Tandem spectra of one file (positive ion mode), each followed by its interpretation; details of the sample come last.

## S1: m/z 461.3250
55.054 8 C4H7+
69.070 13 C5H9+
79.053 5 C6H7+
81.070 11 C6H9+
93.068 8
96.088 5
109.100 5 C8H13+
137.059 5 C8H9O2+
166.064 5
167.070 100 C9H11O3+
168.073 10
443.314 12 C28H43O4+
445.331 5
461.323 44 C28H45O5+ (precursor)
-> Ion formula C28H45O5+; adduct and structure open. Observed at 1233 s.

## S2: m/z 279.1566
57.071 20 C4H9+
69.069 15 C5H9+
77.005 9
91.054 9 C7H7+
105.033 9 C7H5O+
121.029 21 C7H5O2+
132.996 10
149.022 100 C8H5O3+
150.027 17
160.115 9
161.099 9
197.134 10
201.044 12
231.107 11
-> Likely formula C16H22O4 ([M+H]+, ion C16H23O4+). Likely class: Benzene and substituted derivatives. Observed at 1233 s.
Ranked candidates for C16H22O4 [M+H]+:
  Diisobutyl phthalate, CC(C)COC(=O)c1ccccc1C(=O)OCC(C)C, p=0.34
  Dibutyl phthalate, CCCCOC(=O)c1ccccc1C(=O)OCCCC, p=0.04
  Butyl isobutyl phthalate, CCCCOC(=O)c1ccccc1C(=O)OCC(C)C, p=0.03
  something else, p=0.59

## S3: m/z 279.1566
57.078 5
93.033 8 C6H5O+
93.072 11
121.049 7 C4H9O4+
123.121 10
128.064 9
129.069 9 C10H9+
149.023 100 C8H5O3+
152.966 6
154.047 8
191.063 9
-> Likely formula C16H22O4 ([M+H]+, ion C16H23O4+). Likely class: Benzene and substituted derivatives. Observed at 1233 s.
Ranked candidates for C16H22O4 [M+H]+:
  Dibutyl phthalate, CCCCOC(=O)c1ccccc1C(=O)OCCCC, p=0.26
  Diisobutyl phthalate, CC(C)COC(=O)c1ccccc1C(=O)OCC(C)C, p=0.05
  Octyl hydrogen phthalate, CCCCCCCCOC(=O)c1ccccc1C(=O)O, p=0.04
  something else, p=0.65

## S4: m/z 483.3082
83.088 9
123.118 11
161.098 8
181.043 9
184.127 11
187.034 44
203.959 6
283.175 8
317.081 5
319.260 100 C19H36NaO2+
319.307 6
456.036 8
483.309 89 C28H44NaO5+ (precursor)
-> Ion formula C28H44NaO5+; adduct and structure open. Another ion of the same compound would help confirm this. Observed at 1234 s.

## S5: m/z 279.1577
57.069 21 C4H9+
70.073 10
71.086 9 C5H11+
81.071 11
91.051 8
103.014 9
111.048 8
121.031 10
139.980 13
149.022 100 C8H5O3+
154.983 9
163.075 9 C10H11O2+
205.076 15
252.001 10
-> Likely formula C16H22O4 ([M+H]+, ion C16H23O4+). Likely class: Benzene and substituted derivatives. Observed at 1234 s.
Ranked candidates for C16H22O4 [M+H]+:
  Octyl hydrogen phthalate, CCCCCCCCOC(=O)c1ccccc1C(=O)O, p=0.30
  Diisobutyl phthalate, CC(C)COC(=O)c1ccccc1C(=O)OCC(C)C, p=0.07
  Dibutyl phthalate, CCCCOC(=O)c1ccccc1C(=O)OCCCC, p=0.06
  something else, p=0.57

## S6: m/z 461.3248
69.070 16 C5H9+
81.070 7 C6H9+
93.069 5 C7H9+
95.086 5 C7H11+
109.101 7 C8H13+
137.059 7 C8H9O2+
151.076 6 C9H11O2+
165.053 6
167.070 100 C9H11O3+
168.074 7
189.089 10
425.300 5
443.318 6
461.327 36 C28H45O5+ (precursor)
-> Ion formula C28H45O5+; adduct and structure open. Observed at 1235 s.

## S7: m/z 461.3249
69.070 20 C5H9+
81.069 6 C6H9+
107.084 4
109.101 8 C8H13+
137.060 8 C8H9O2+
149.059 4 C9H9O2+
151.077 9
165.055 8
167.070 100 C9H11O3+
443.313 13 C28H43O4+
461.324 36 C28H45O5+ (precursor)
-> Ion formula C28H45O5+; adduct and structure open. Observed at 1235 s.

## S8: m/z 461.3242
69.071 9
81.070 6 C6H9+
93.070 6 C7H9+
95.085 5 C7H11+
109.100 4 C8H13+
151.074 5 C9H11O2+
165.055 8 C9H9O3+
167.070 100 C9H11O3+
168.072 5
189.090 7 C12H13O2+
207.099 5
443.317 7 C28H43O4+
461.325 33 C28H45O5+ (precursor)
-> Ion formula C28H45O5+; adduct and structure open. Observed at 1235 s.

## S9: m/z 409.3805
67.061 15
81.067 24
95.085 52 C7H11+
107.087 15
109.101 55 C8H13+
119.086 24 C9H11+
121.099 21
123.116 20 C9H15+
126.137 17
137.133 100 C10H17+
138.134 18
175.152 22
191.181 15
259.242 23 C19H31+
-> Ion formula C30H49+; adduct and structure open. Observed at 1237 s.

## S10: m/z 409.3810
79.021 16
81.071 21
95.085 100 C7H11+
107.086 22 C8H11+
109.101 45 C8H13+
119.086 18 C9H11+
120.088 12
121.103 19
137.132 76 C10H17+
149.136 12
161.132 12 C12H17+
217.198 12
325.294 13
409.383 38 C30H49+ (precursor)
-> Ion formula C30H49+; adduct and structure open. Observed at 1251 s.
Ranked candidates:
  3-Epilupeol, C=C(C)C1CCC2(C)CCC3(C)C(CCC4C5(C)CCC(O)C(C)(C)C5CCC43C)C12 as [M+H-H2O]+, p=0.25
  C=C(C)C1CCC2(C)CCC3(C)C(CCC4C5(C)CCC(=C(C)C)C5CCC43C)C12 as [M+H]+, p=0.08
  Lupan-3-one, CC(C)C1CCC2(C)CCC3(C)C(CCC4C5(C)CCC(=O)C(C)(C)C5CCC43C)C12 as [M+H-H2O]+, p=0.03
  something else, p=0.64

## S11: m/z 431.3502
85.101 6 C6H13+
95.084 9 C7H11+
135.080 11 C9H11O+
137.062 9
151.075 100 C9H11O2+
165.091 19 C10H13O2+
167.067 18
177.091 18 C11H13O2+
178.094 9
191.106 14 C12H15O2+
207.100 6
275.199 6 C18H27O2+
413.339 7 C28H45O2+
431.352 7 C28H47O3+ (precursor)
-> Ion formula probably C28H47O3+. Observed at 1259 s.

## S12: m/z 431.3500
57.071 8
83.085 8 C6H11+
95.083 17
123.080 8 C8H11O+
135.013 6
136.094 5
151.075 100 C9H11O2+
152.076 9
165.088 5
167.067 7
177.088 8
191.107 11 C12H15O2+
205.121 8 C13H17O2+
413.342 9 C28H45O2+
-> Ion formula C28H47O3+; adduct and structure open. Observed at 1268 s.

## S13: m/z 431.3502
55.054 4 C4H7+
95.086 8
123.079 5 C8H11O+
151.075 100 C9H11O2+
152.078 11
165.092 8
167.070 5 C9H11O3+
176.079 4
177.090 6 C11H13O2+
191.106 44 C12H15O2+
192.110 4
205.123 9 C13H17O2+
207.101 5 C12H15O3+
431.353 15 C28H47O3+ (precursor)
-> Ion formula probably C28H47O3+. Likely class: Prenol lipids. Observed at 1277 s.

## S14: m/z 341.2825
85.065 30 C5H9O+
91.053 34
95.085 67 C7H11+
105.069 45 C8H9+
109.101 73 C8H13+
119.086 44 C9H11+
121.101 37 C9H13+
143.087 29
149.132 35 C11H17+
187.149 55
191.178 47 C14H23+
203.178 31
323.271 43 C24H35+
341.285 100 C24H37O+ (precursor)
-> Ion formula C24H37O+; adduct and structure open. Observed at 1280 s.

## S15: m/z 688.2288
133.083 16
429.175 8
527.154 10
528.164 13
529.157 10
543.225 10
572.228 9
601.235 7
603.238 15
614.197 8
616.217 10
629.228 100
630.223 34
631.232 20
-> Unknown. Observed at 1284 s.

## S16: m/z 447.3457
107.085 11 C8H11+
121.138 11
123.078 10
135.080 9 C9H11O+
149.095 9 C10H13O+
151.075 100 C9H11O2+
152.083 15 C9H12O2+•
164.153 10
165.093 10
175.112 12 C12H15O+
185.138 11
205.121 8 C13H17O2+
206.122 8
411.327 9 C28H43O2+
-> Ion formula C28H47O4+; adduct and structure open. Observed at 1307 s.
Ranked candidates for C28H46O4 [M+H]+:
  13'-Carboxy-gamma-tocopherol, Cc1c(O)cc2c(c1C)OC(C)(CCCC(C)CCCC(C)CCCC(C)C(=O)O)CC2, p=0.13
  something else, p=0.87

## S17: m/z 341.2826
81.069 37 C6H9+
93.069 33 C7H9+
95.084 91 C7H11+
105.069 42 C8H9+
107.085 25 C8H11+
109.100 30 C8H13+
119.085 54 C9H11+
135.117 25 C10H15+
149.132 40 C11H17+
163.150 28
175.146 25
187.146 37
323.274 35 C24H35+
341.282 100 C24H37O+ (precursor)
-> Ion formula C24H37O+; adduct and structure open. Likely class: Steroids and steroid derivatives. Observed at 1325 s.

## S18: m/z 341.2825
81.070 47 C6H9+
93.071 54
95.086 77 C7H11+
105.069 60
109.101 62 C8H13+
119.086 62 C9H11+
131.085 62 C10H11+
135.117 42 C10H15+
147.116 42 C11H15+
149.132 50 C11H17+
159.117 47 C12H15+
173.131 45 C13H17+
187.147 46 C14H19+
341.285 100 C24H37O+ (precursor)
-> Ion formula C24H37O+; adduct and structure open. Likely class: Steroids and steroid derivatives. Observed at 1326 s.

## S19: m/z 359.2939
71.049 24 C4H7O+
81.070 30 C6H9+
93.069 34 C7H9+
95.085 42 C7H11+
109.101 51 C8H13+
147.117 40 C11H15+
149.133 47 C11H17+
157.102 30
161.133 26
187.148 31 C14H19+
323.274 29 C24H35+
341.285 100 C24H37O+
342.291 29
359.295 56 C24H39O2+ (precursor)
-> Ion formula C24H39O2+; adduct and structure open. Likely class: Steroids and steroid derivatives. Observed at 1327 s.
Ranked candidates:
  CC(CCCO)C1CCC2=C3CCC4CC(O)CCC4(C)C3CC(O)C21C as [M+H-H2O]+, p=0.17
  5beta-Cholane-3alpha,7alpha,12alpha,24-tetrol, CC(CCCO)C1CCC2C3C(O)CC4CC(O)CCC4(C)C3CC(O)C12C as [M+H-2H2O]+, p=0.07
  something else, p=0.76

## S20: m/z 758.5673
86.096 12 C5H12N+
173.005 7
184.072 100 C5H15NO4P+
413.894 4
758.568 20 C42H81NO8P+ (precursor)
-> phosphatidylcholine; PC 34:2; C42H80NO8P; [M+H]+. Observed at 1329 s.

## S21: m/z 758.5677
148.866 5
184.074 100 C5H15NO4P+
184.101 8
185.073 11
186.090 6 C12H12NO+
306.200 8
327.043 7
487.739 7
494.311 5
575.504 5 C37H67O4+
629.089 6
645.459 4 C39H66O5P+
-> PC 34:2, C42H80NO8P, [M+H]+; phosphatidylcholine by its class-specific fragments. Observed at 1338 s.

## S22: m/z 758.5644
86.098 11
124.998 16
184.074 100 C5H15NO4P+
185.076 15
186.082 9
189.010 12
317.252 8
357.247 8
480.896 6
758.573 12 C42H81NO8P+ (precursor)
-> Level 3: PC 34:2 | C42H80NO8P | [M+H]+. Observed at 1363 s.

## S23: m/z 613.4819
79.054 11 C6H7+
81.069 28 C6H9+
93.069 14 C7H9+
95.085 30 C7H11+
105.069 15 C8H9+
107.087 13
109.101 14 C8H13+
121.100 10 C9H13+
123.116 13 C9H15+
131.086 13 C10H11+
133.100 16
135.116 16 C10H15+
161.129 10
613.484 100 C39H65O5+ (precursor)
-> Likely formula C39H64O5 ([M+H]+, ion C39H65O5+). Likely class: Glycerolipids. Observed at 1390 s.

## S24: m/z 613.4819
81.069 20 C6H9+
83.085 12 C6H11+
95.085 14 C7H11+
107.085 15 C8H11+
109.101 16 C8H13+
121.101 12 C9H13+
123.117 10 C9H15+
133.100 14 C10H13+
135.116 15 C10H15+
149.132 11 C11H17+
161.134 11
173.132 14 C13H17+
175.148 11 C13H19+
613.484 100 C39H65O5+ (precursor)
-> Likely formula C39H64O5 ([M+H]+, ion C39H65O5+). Observed at 1403 s.

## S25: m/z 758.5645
69.032 6 C4H5O+
86.097 10 C5H12N+
119.084 7
121.101 6 C9H13+
166.062 7 C5H13NO3P+
184.051 8
184.073 100 C5H15NO4P+
185.081 7 C9H13O4+
259.214 5
331.243 7 C25H31+
437.784 5
494.323 5 C24H49NO7P+
521.314 6
758.567 20 C42H81NO8P+ (precursor)
-> Level 3: PC 34:2 | C42H80NO8P | [M+H]+. Observed at 1403 s.

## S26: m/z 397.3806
57.071 39 C4H9+
81.068 29
83.086 24 C6H11+
85.100 25
93.071 28 C7H9+
105.070 37 C8H9+
109.099 43
119.086 49 C9H11+
135.116 24 C10H15+
147.116 63 C11H15+
149.131 26 C11H17+
161.131 26
175.147 37 C13H19+
397.384 100 C29H49+ (precursor)
-> Ion formula C29H49+; adduct and structure open. Observed at 1404 s.

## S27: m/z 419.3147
45.034 21 C2H5O+
57.070 21 C4H9+
71.084 21 C5H11+
89.059 14
93.073 12
95.086 15 C7H11+
103.019 11
127.150 12
131.087 13
147.119 13
149.023 100 C8H5O3+
170.111 13
239.149 15
258.889 12
-> Ion formula C26H43O4+; adduct and structure open. Observed at 1404 s.
Ranked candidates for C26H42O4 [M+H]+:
  Diisononyl phthalate, CC(C)CCCCCCOC(=O)c1ccccc1C(=O)OCCCCCCC(C)C, p=0.24
  bis(2,6-dimethylheptyl) benzene-1,2-dicarboxylate, CC(C)CCCC(C)COC(=O)c1ccccc1C(=O)OCC(C)CCCC(C)C, p=0.04
  bis(4,6-dimethylheptyl) benzene-1,2-dicarboxylate, CC(C)CC(C)CCCOC(=O)c1ccccc1C(=O)OCCCC(C)CC(C)C, p=0.04
  Octyl decyl phthalate, CCCCCCCCCCOC(=O)c1ccccc1C(=O)OCCCCCCCC, p=0.04
  bis(2-ethylheptyl) benzene-1,2-dicarboxylate, CCCCCC(CC)COC(=O)c1ccccc1C(=O)OCC(CC)CCCCC, p=0.04
  something else, p=0.60

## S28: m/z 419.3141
45.034 10 C2H5O+
57.069 26 C4H9+
70.035 10
71.086 72 C5H11+
85.101 15 C6H13+
109.101 17 C8H13+
117.067 9
127.147 18
133.089 10
149.022 100 C8H5O3+
167.036 10
191.179 9 C14H23+
229.151 10
260.180 9
-> Likely formula C26H42O4 ([M+H]+, ion C26H43O4+). Likely class: Benzene and substituted derivatives. Observed at 1407 s.
Ranked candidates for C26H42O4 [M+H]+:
  Maxacalcitol, C=C1C(=CC=C2CCCC3(C)C2CCC3C(C)OCCC(C)(C)O)CC(O)CC1O, p=0.25
  Diisononyl phthalate, CC(C)CCCCCCOC(=O)c1ccccc1C(=O)OCCCCCCC(C)C, p=0.08
  bis(4,5,5-trimethylhexyl) benzene-1,2-dicarboxylate, CC(CCCOC(=O)c1ccccc1C(=O)OCCCC(C)C(C)(C)C)C(C)(C)C, p=0.07
  Octyl decyl phthalate, CCCCCCCCCCOC(=O)c1ccccc1C(=O)OCCCCCCCC, p=0.04
  something else, p=0.56

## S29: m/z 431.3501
57.070 11 C4H9+
69.069 12 C5H9+
85.101 13 C6H13+
91.054 12 C7H7+
137.059 36 C8H9O2+
151.075 47 C9H11O2+
165.055 21 C9H9O3+
167.070 100 C9H11O3+
176.085 12
189.091 17 C12H13O2+
191.106 13 C12H15O2+
193.083 15
207.098 11
431.350 50 C28H47O3+ (precursor)
-> Ion formula probably C28H47O3+. Observed at 1407 s.

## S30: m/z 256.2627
55.054 10 C4H7+
57.070 5 C4H9+
74.061 8 C3H8NO+
74.975 5
86.063 3
88.075 30 C4H10NO+
95.087 4
97.062 5
97.101 3 C7H13+
102.093 9
114.091 5 C6H12NO+
130.125 4
142.090 3
256.263 100 C16H34NO+ (precursor)
-> Likely formula C16H33NO ([M+H]+, ion C16H34NO+). Likely class: Fatty Acyls. Observed at 1412 s.
Ranked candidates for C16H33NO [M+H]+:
  Palmitamide, CCCCCCCCCCCCCCCC(N)=O, p=0.25
  something else, p=0.75

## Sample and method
Organism or sample type: Nepenthes x ventrata
Instrument: Bruker Daltonics maXis series
Extract: polar (methanol buffer)
Time: 72 h
Method: concentrated injection, positive mode
Treatment: fed Drosophila melanogaster
Material: leaf blade
Title: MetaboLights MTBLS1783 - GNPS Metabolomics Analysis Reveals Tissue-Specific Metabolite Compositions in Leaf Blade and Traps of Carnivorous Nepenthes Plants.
